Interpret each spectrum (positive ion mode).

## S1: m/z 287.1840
81.070 35 C6H9+
83.049 54 C5H7O+
91.054 13 C7H7+ (loss of C8H20O5)
93.070 18 C7H9+ (loss of C8H18O5)
95.049 78 C6H7O+ (loss of C9H20O4)
95.085 14 C7H11+ (loss of C8H16O5)
97.064 22 C6H9O+ (loss of C9H18O4)
107.049 17 C7H7O+ (loss of C8H20O4)
107.085 41 C8H11+ (loss of C7H16O5)
109.065 22 C7H9O+ (loss of C8H18O4)
111.043 16 C6H7O2+ (loss of C9H20O3)
119.085 22 C9H11+ (loss of C6H16O5)
121.101 18 C9H13+ (loss of C6H14O5)
123.080 63 C8H11O+ (loss of C7H16O4)
125.059 14 C7H9O2+ (loss of C8H18O3)
125.095 15 C8H13O+ (loss of C7H14O4)
128.070 16
133.100 14 C10H13+ (loss of C5H14O5)
137.095 18 C9H13O+ (loss of C6H14O4)
144.065 21
145.101 46 C11H13+ (loss of C4H14O5)
147.117 14 C11H15+ (loss of C4H12O5)
149.096 14 C10H13O+ (loss of C5H14O4)
151.039 15 C8H7O3+ (loss of C7H20O2)
153.090 14 C9H13O2+ (loss of C6H14O3)
159.117 14 C12H15+ (loss of C3H12O5)
161.095 17
163.111 16
215.141 14 C15H19O+ (loss of H8O4)
233.153 52 C15H21O2+ (loss of 3 H2O)
251.053 15
251.164 20 C15H23O3+ (loss of 2 H2O)
269.058 16
269.114 19
269.174 21 C15H25O4+ (loss of H2O)
287.184 999 precursor
Best ion formula, uncertain: C15H27O5+. Confidence 0.81. RT = 0.7 min

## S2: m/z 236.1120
84.044 124 C4H6NO+ (loss of C5H12O5)
86.096 46 C5H12N+ (loss of C4H6O6)
97.028 124 C5H5O2+ (loss of C4H13NO4)
98.059 42 C5H8NO+ (loss of C4H10O5)
99.043 64 C5H7O2+ (loss of C4H11NO4)
111.044 302 C6H7O2+ (loss of C3H11NO4)
117.054 40 C5H9O3+ (loss of C4H9NO3)
126.054 292 C6H8NO2+ (loss of C3H10O4)
138.054 264 C7H8NO2+ (loss of C2H10O4)
140.069 66 C7H10NO2+ (loss of C2H8O4)
141.053 46 C7H9O3+ (loss of C2H9NO3)
144.065 115 C6H10NO3+ (loss of C3H8O3)
150.054 41 C8H8NO2+ (loss of CH10O4)
158.080 68 C7H12NO3+ (loss of C2H6O3)
159.065 999 C7H11O4+ (loss of C2H7NO2)
168.065 139 C8H10NO3+ (loss of CH8O3)
178.088 40
186.075 89 C8H12NO4+ (loss of CH6O2)
190.085 84
192.100 40
204.084 82
218.080 74
218.101 154 C9H16NO5+ (loss of H2O)
Ion C9H18NO6+, likely [M+H]+ of C9H17NO6; structure open. Confidence 0.88. RT = 0.9 min

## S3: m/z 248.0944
85.064 18 C5H9O+ (loss of C5H9NO3S)
86.096 286 C5H12N+ (loss of C5H6O4S)
88.021 39 C3H6NS+ (loss of C7H12O4)
88.039 27 C3H6NO2+ (loss of C7H12O2S)
89.005 72 C3H5OS+ (loss of C7H13NO3)
95.049 13 C6H7O+ (loss of C4H11NO3S)
99.026 13 C5H7S+ (loss of C5H11NO4)
102.054 21 C4H8NO2+ (loss of C6H10O2S)
113.059 37 C6H9O2+ (loss of C4H9NO2S)
117.000 17 C4H5O2S+ (loss of C6H13NO2)
134.026 264 C4H8NO2S+ (loss of C6H10O2)
135.010 23 C4H7O3S+ (loss of C6H11NO)
136.042 22 C4H10NO2S+ (loss of C6H8O2)
148.042 18 C5H10NO2S+ (loss of C5H8O2)
152.070 14 C8H10NO2+ (loss of C2H8O2S)
156.101 12 C8H14NO2+ (loss of C2H4O2S)
163.005 67 C5H7O4S+ (loss of C5H11N)
170.081 14 C8H12NO3+ (loss of C2H6OS)
176.037 18 C6H10NO3S+ (loss of C4H8O)
184.060 12 C8H10NO4+ (loss of C2H8S)
202.088 83 C9H16NO2S+ (loss of CH2O2)
224.926 15
230.083 24 C10H16NO3S+ (loss of H2O)
248.093 999 precursor
Ion C10H18NO4S+, likely [M+H]+ of C10H17NO4S; structure open. Likely class: Carboxylic acids and derivatives. Confidence 0.80. RT = 0.9 min

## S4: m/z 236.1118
117.054 35
159.065 999 C7H11O4+ (loss of C2H7NO2)
[M+NH4]+ of C9H14O6: triacetin, CC(=O)OCC(COC(C)=O)OC(C)=O. Confidence 0.91. RT = 1.8 min.
Ranked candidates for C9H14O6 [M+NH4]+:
  triacetin, CC(=O)OCC(COC(C)=O)OC(C)=O, p=0.91
  something else, p=0.09

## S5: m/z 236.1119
117.054 52 C5H9O3+ (loss of C4H9NO3)
159.065 999 C7H11O4+ (loss of C2H7NO2)
165.090 34
218.081 39
[M+NH4]+ of C9H14O6: triacetin, CC(=O)OCC(COC(C)=O)OC(C)=O. Confidence 0.90. RT = 2.5 min.
Ranked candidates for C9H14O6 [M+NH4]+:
  triacetin, CC(=O)OCC(COC(C)=O)OC(C)=O, p=0.90
  something else, p=0.10

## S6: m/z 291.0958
86.096 35
102.054 53 C4H8NO2+ (loss of C10H7NO3)
120.044 203 C7H6NO+ (loss of C7H9NO4)
146.023 43
148.039 228 C8H6NO2+ (loss of C6H9NO3)
161.070 40 C9H9N2O+ (loss of C5H6O4)
162.054 77 C9H8NO2+ (loss of C5H7NO3)
163.049 160 C8H7N2O2+ (loss of C6H8O3)
176.070 261 C10H10NO2+ (loss of C4H5NO3)
190.049 330 C10H8NO3+ (loss of C4H7NO2)
191.044 117 C9H7N2O3+ (loss of C5H8O2)
203.080 160 C11H11N2O2+ (loss of C3H4O3)
204.065 253 C11H10NO3+ (loss of C3H5NO2)
205.060 999 C10H9N2O3+ (loss of C4H6O2)
213.065 260 C12H9N2O2+ (loss of C2H6O3)
217.096 62 C12H13N2O2+ (loss of C2H2O3)
218.080 89 C12H12NO3+ (loss of C2H3NO2)
223.049 56 C13H7N2O2+ (loss of CH8O3)
231.076 75 C12H11N2O3+ (loss of C2H4O2)
255.075 34
273.086 172 C14H13N2O4+ (loss of H2O)
291.095 204 precursor
The ion is C14H15N2O5+. Confidence 0.98. RT = 2.6 min

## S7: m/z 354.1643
102.054 46 C4H8NO2+
120.044 107 C7H6NO+
148.038 60 C8H6NO2+
176.069 63 C10H10NO2+ (loss of C6H14N2O4)
190.049 331 C10H8NO3+ (loss of C6H16N2O3)
191.044 42 C9H7N2O3+ (loss of C7H17NO3)
203.080 119 C11H11N2O2+ (loss of C5H13NO4)
204.065 154 C11H10NO3+ (loss of C5H14N2O3)
205.060 999 C10H9N2O3+ (loss of C6H15NO3)
213.065 177
217.096 57 C12H13N2O2+ (loss of C4H11NO4)
218.081 54 C12H12NO3+ (loss of C4H12N2O3)
221.091 35
231.076 128
245.091 57 C13H13N2O3+ (loss of C3H11NO3)
263.101 84 C13H15N2O4+ (loss of C3H9NO2)
273.086 357 C14H13N2O4+ (loss of C2H11NO2)
291.096 926 C14H15N2O5+ (loss of C2H9NO)
The ion is C16H24N3O6+. Confidence 0.93. RT = 2.7 min

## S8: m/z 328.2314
82.065 47
89.059 710 C4H9O2+
133.085 537 C6H13O3+ (loss of C8H21NO4)
137.059 34
147.045 37
149.059 33
175.075 37
177.091 38
177.111 212 C8H17O4+ (loss of C6H17NO3)
195.122 50 C8H19O5+ (loss of C6H15NO2)
203.107 39
219.101 49
221.080 35
239.148 32
247.096 68
265.069 43
265.107 42
275.091 71
275.126 40
278.063 35
283.174 999 C12H27O7+ (loss of C2H7N)
293.101 190
293.135 101
296.114 36
310.127 36
311.078 47
311.111 213
Ion C14H34NO7+, likely [M+NH4]+ of C14H30O7; structure open. Likely class: Organooxygen compounds. Confidence 0.96. RT = 2.8 min

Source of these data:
Source given for the study: environmental samples
Mass spectrometer: Q Exactive
Sample: material: soil dissolved organic matter; extract: solid phase extraction (PPL), methanol; setting: Amazon rain-forest soil; method: C18 reverse phase, positive mode, Q Exactive
Study: Soil DOM
